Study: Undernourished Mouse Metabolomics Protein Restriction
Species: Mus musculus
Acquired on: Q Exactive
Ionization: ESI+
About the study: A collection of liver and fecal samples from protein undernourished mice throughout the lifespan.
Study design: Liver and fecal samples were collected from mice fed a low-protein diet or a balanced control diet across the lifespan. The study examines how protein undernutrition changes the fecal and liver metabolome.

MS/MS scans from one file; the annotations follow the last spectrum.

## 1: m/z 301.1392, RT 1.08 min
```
(151.0864,1.00) = C8H11N2O+ loss of C5H10O5
(301.1387,0.85) = C13H21N2O6+ precursor
(283.1284,0.49) = C13H19N2O5+ loss of H2O
(134.0599,0.49) = C8H8NO+ loss of C5H13NO5
(126.0548,0.33) = C6H8NO2+ loss of C7H13NO4
(108.0807,0.30) = C7H10N+ loss of C6H11NO6
(169.0971,0.29) = C8H13N2O2+ loss of C5H8O4
(152.0706,0.26) = C8H10NO2+ loss of C5H11NO4
(73.0283,0.10) = C3H5O2+
(284.1122,0.09) = C13H18NO6+ loss of NH3
```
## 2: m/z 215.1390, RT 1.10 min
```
(70.0651,1.00) = C4H8N+ loss of C6H11NO3
(215.1388,0.21) = C10H19N2O3+ precursor
(156.0653,0.11) = C7H10NO3+ loss of C3H9N
(72.0806,0.09) = C4H10N+ loss of C6H9NO3
(173.0917,0.07) = C7H13N2O3+ loss of C3H6
(128.0706,0.05) = C6H10NO2+ loss of C4H9NO
(84.0806,0.03)
(155.0812,0.02)
(116.0706,0.02)
(74.0961,0.01)
```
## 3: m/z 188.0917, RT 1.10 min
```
(100.0755,1.00) = C5H10NO+ loss of C3H4O3
(84.0806,0.14) = C5H10N+ loss of C3H4O4
(128.0705,0.14) = C6H10NO2+ loss of C2H4O2
(146.0813,0.09) = C6H12NO3+ loss of C2H2O
(85.0647,0.08) = C5H9O+ loss of C3H5NO3
(82.0649,0.05) = C5H8N+ loss of C3H6O4
(72.0806,0.05) = C4H10N+ loss of C4H4O4
(83.0490,0.05) = C5H7O+ loss of C3H7NO3
(67.0542,0.04) = C5H7+ loss of C3H7NO4
(129.0542,0.04)
```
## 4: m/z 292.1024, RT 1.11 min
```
(121.0283,1.00) = C7H5O2+ loss of C4H13NO6
(274.0917,0.47) = C11H16NO7+ loss of H2O
(167.0339,0.45) = C8H7O4+ loss of C3H11NO4
(197.0446,0.37) = C9H9O5+ loss of C2H9NO3
(60.0446,0.23) = C2H6NO+
(151.0387,0.19) = C8H7O3+ loss of C3H11NO5
(179.0329,0.17) = C9H7O4+ loss of C2H11NO4
(96.0443,0.15) = C5H6NO+ loss of C6H12O7
(84.0443,0.14) = C4H6NO+
(123.0440,0.14) = C7H7O2+ loss of C4H11NO6
```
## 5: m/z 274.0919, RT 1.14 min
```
(121.0283,1.00) = C7H5O2+ loss of C4H11NO5
(167.0336,0.40) = C8H7O4+ loss of C3H9NO3
(274.0913,0.31) = C11H16NO7+ precursor
(197.0442,0.26) = C9H9O5+ loss of C2H7NO2
(151.0389,0.17) = C8H7O3+ loss of C3H9NO4
(179.0337,0.16) = C9H7O4+ loss of C2H9NO3
(150.0552,0.13) = C8H8NO2+ loss of C3H8O5
(120.0444,0.12) = C7H6NO+ loss of C4H10O6
(256.0815,0.12) = C11H14NO6+ loss of H2O
(72.0807,0.12) = C4H10N+
```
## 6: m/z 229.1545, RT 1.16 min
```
(229.1548,1.00) = C11H21N2O3+ precursor
(70.0651,0.38) = C4H8N+ loss of C7H13NO3
(142.0862,0.30) = C7H12NO2+ loss of C4H9NO
(84.0806,0.06) = C5H10N+ loss of C6H11NO3
(60.0809,0.04) = C3H10N+ loss of C8H11NO3
(58.0652,0.03) = C3H8N+ loss of C8H13NO3
(147.1169,0.03)
(124.0758,0.03) = C7H10NO+ loss of C4H11NO2
(81.0699,0.03) = C6H9+ loss of C5H12N2O3
(114.0549,0.02) = C5H8NO2+ loss of C6H13NO
```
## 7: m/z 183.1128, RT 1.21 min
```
(124.0756,1.00) = C7H10NO+ loss of C2H5NO
(100.0756,0.54) = C5H10NO+ loss of C4H5NO
(113.9636,0.31)
(96.0443,0.26) = C5H6NO+ loss of C4H9NO
(123.0916,0.16) = C7H11N2+ loss of C2H4O2
(141.1020,0.13) = C7H13N2O+ loss of C2H2O
(183.1127,0.13) = C9H15N2O2+ precursor
(137.0793,0.11)
(131.9743,0.08)
(159.9689,0.07)
```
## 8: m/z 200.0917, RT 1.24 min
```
(84.0807,1.00) = C5H10N+ loss of C4H4O4
(172.0965,0.55) = C8H14NO3+ loss of CO
(144.1018,0.54) = C7H14NO2+ loss of C2O2
(154.1587,0.39)
(128.9507,0.35)
(126.0912,0.31) = C7H12NO+ loss of C2H2O3
(55.9346,0.21)
(86.0963,0.20) = C5H12N+ loss of C4H2O4
(146.9610,0.17)
(200.0914,0.15) = C9H14NO4+ precursor
```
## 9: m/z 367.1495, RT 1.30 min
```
(156.0806,1.00) = C11H10N+
(230.0809,0.94) = C13H12NO3+ loss of C4H11NO4
(247.1073,0.90)
(144.0806,0.77) = C10H10N+
(184.0756,0.73) = C12H10NO+ loss of C5H13NO6
(367.1487,0.69) = C17H23N2O7+ precursor
(170.0597,0.61) = C11H8NO+ loss of C6H15NO6
(229.0968,0.50) = C13H13N2O2+ loss of C4H10O5
(202.0862,0.46) = C12H12NO2+ loss of C5H11NO5
(182.0601,0.45) = C12H8NO+ loss of C5H15NO6
```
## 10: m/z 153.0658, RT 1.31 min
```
(153.0656,1.00) = C7H9N2O2+ precursor
(136.0391,0.18) = C7H6NO2+ loss of NH3
(92.0493,0.10) = C6H6N+ loss of CH3NO2
(108.0442,0.07) = C6H6NO+ loss of CH3NO
(110.0598,0.06) = C6H8NO+ loss of HNCO
(126.0547,0.05) = C6H8NO2+ loss of HCN
(122.0234,0.02) = C6H4NO2+ loss of CH5N
(80.0493,0.02) = C5H6N+ loss of C2H3NO2
(110.0347,0.01)
(125.0598,0.01)
```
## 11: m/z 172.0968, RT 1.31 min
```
(69.0698,1.00) = C5H9+ loss of C3H5NO3
(76.0392,0.62) = C2H6NO2+ loss of C6H8O
(172.0966,0.57) = C8H14NO3+ precursor
(148.9770,0.33)
(130.9662,0.24)
(126.0911,0.22) = C7H12NO+ loss of CH2O2
(89.9397,0.22)
(74.0235,0.21) = C2H4NO2+ loss of C6H10O
(60.0445,0.18) = C2H6NO+ loss of C6H8O2
(84.0807,0.18) = C5H10N+ loss of C3H4O3
```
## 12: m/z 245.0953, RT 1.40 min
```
(132.0654,1.00) = C5H10NO3+ loss of C5H7NS
(86.0963,0.64) = C5H12N+ loss of C5H5NO3S
(86.0599,0.24) = C4H8NO+ loss of C6H9NO2S
(181.0971,0.05) = C9H13N2O2+ loss of CH4OS
(68.0494,0.05) = C4H6N+ loss of C6H11NO3S
(102.0371,0.02)
(70.0652,0.01)
(245.0967,0.01) = C10H17N2O3S+ precursor
(116.0706,0.01)
(114.0548,0.01)
```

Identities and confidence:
1 (301.1392): Ion C13H21N2O6+, likely [M+H]+ of C13H20N2O6; structure open. Confidence 0.96.
2 (215.1390): Ion C10H19N2O3+, likely [M+H]+ of C10H18N2O3; structure open. Likely class: Carboxylic acids and derivatives. Confidence 0.98.
Ranked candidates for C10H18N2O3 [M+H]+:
- H-Pro-Val-OH, CC(C)C(NC(=O)C1CCCN1)C(=O)O (19%)
- something else (81%)
3 (188.0917): Composition C8H14NO4+; not identified further. Likely class: Carboxylic acids and derivatives. Confidence 1.00.
4 (292.1024): Composition C11H18NO8+; not identified further. Confidence 1.00.
5 (274.0919): Composition C11H16NO7+; not identified further. Likely class: Organooxygen compounds. Confidence 1.00. Possibly an in-source product of 4.
6 (229.1545): Composition C11H21N2O3+; not identified further.
Ranked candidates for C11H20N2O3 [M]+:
- Tmap, CC(C(=O)N1CCCC1C(=O)[O-])[N+](C)(C)C (30%)
- something else (70%)
7 (183.1128): Composition C9H15N2O2+; not identified further.
Ranked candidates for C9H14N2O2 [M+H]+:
- CC(=O)NCCCN1CC=CC1=O (in silico) (9%)
- CC#CC(=O)NCCCNC(C)=O (in silico) (4%)
- something else (87%)
8 (200.0917): Composition C9H14NO4+; not identified further. Confidence 0.96.
9 (367.1495): [M+H]+ of C17H22N2O7. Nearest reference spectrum 1-beta-D-Glucopyranosyl-L-tryptophan, C(O)C1OC(n2cc(CC(N)C(=O)O)c3ccccc32)C(O)C(O)C1O; the fit is partial, so an isomer is as likely.
10 (153.0658): [M+H]+ of C7H8N2O2: N1-Methyl-2-pyridone-5-carboxamide, Cn1cc(C(N)=O)ccc1=O. Confidence 0.92.
Ranked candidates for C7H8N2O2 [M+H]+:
- N1-Methyl-2-pyridone-5-carboxamide, Cn1cc(C(N)=O)ccc1=O (92%)
- something else (8%)
11 (172.0968): Composition C8H14NO3+; not identified further. Confidence 1.00.
12 (245.0953): Ion C10H17N2O3S+, likely [M+H]+ of C10H16N2O3S; structure open. Confidence 0.75.
